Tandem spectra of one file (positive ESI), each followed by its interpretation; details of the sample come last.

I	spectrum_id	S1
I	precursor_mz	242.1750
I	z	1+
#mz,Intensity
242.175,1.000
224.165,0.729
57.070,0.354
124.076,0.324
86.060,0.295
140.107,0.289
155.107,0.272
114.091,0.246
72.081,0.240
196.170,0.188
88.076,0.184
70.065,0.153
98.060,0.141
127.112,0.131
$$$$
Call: Likely formula C13H23NO3 ([M+H]+, ion C13H24NO3+). Retention time: 3.2 min.
Fragment ions: 242.175 C13H24NO3+ (precursor); 224.165 C13H22NO2+ (H2O lost); 196.170 C12H22NO+ (CH2O2 lost); 155.107 C9H15O2+ (C4H9NO lost); 140.107 C8H14NO+ (C5H10O2 lost); 127.112 C8H15O+ (C5H9NO2 lost); 124.076 C7H10NO+ (C6H14O2 lost); 114.091 C6H12NO+ (C7H12O2 lost); 98.060 C5H8NO+ (C8H16O2 lost); 88.076 C4H10NO+ (C9H14O2 lost); 86.060 C4H8NO+ (C9H16O2 lost); 72.081 C4H10N+ (C9H14O3 lost); 70.065 C4H8N+ (C9H16O3 lost); 57.070 C4H9+ (C9H15NO3 lost)

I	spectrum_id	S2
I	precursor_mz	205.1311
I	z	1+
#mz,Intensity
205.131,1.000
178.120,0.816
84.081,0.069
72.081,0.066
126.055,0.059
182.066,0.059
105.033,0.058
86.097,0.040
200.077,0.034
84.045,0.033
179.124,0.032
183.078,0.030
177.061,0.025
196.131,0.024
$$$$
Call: Composition C10H18N2NaO+; not identified further. Retention time: 3.2 min.
Fragment ions: 205.131 C10H18N2NaO+ (precursor); 178.120 C9H17NNaO+ (HCN lost); 105.033 C7H5O+ (C3H13N2Na lost); 86.097 C5H12N+ (C5H6NNaO lost); 84.081 C5H10N+ (C5H8NNaO lost); 84.045 C4H6NO+ (C6H12NNa lost); 72.081 C4H10N+ (C6H8NNaO lost)

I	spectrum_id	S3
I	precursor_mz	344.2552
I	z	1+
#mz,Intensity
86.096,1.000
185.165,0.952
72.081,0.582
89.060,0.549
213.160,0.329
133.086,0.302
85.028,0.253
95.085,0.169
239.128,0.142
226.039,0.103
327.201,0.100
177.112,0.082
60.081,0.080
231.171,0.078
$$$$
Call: Likely formula C17H33N3O4 ([M+H]+, ion C17H34N3O4+). Class: Polypeptides. Retention time: 3.1 min.
Fragment ions: 231.171 C11H23N2O3+ (C6H11NO lost); 213.160 C11H21N2O2+ (C6H13NO2 lost); 185.165 C10H21N2O+ (C7H13NO3 lost); 95.085 C7H11+; 86.096 C5H12N+; 85.028 C4H5O2+; 72.081 C4H10N+; 60.081 C3H10N+

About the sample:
Organism or sample type: Homo sapiens
Mass spectrometer: Q Exactive
Study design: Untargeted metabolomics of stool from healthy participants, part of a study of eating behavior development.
Clinical group: healthy
Material: stool
Extract: ethanol-water (9:1)
Method: C18 RP-UHPLC, Q Exactive, positive mode
Study: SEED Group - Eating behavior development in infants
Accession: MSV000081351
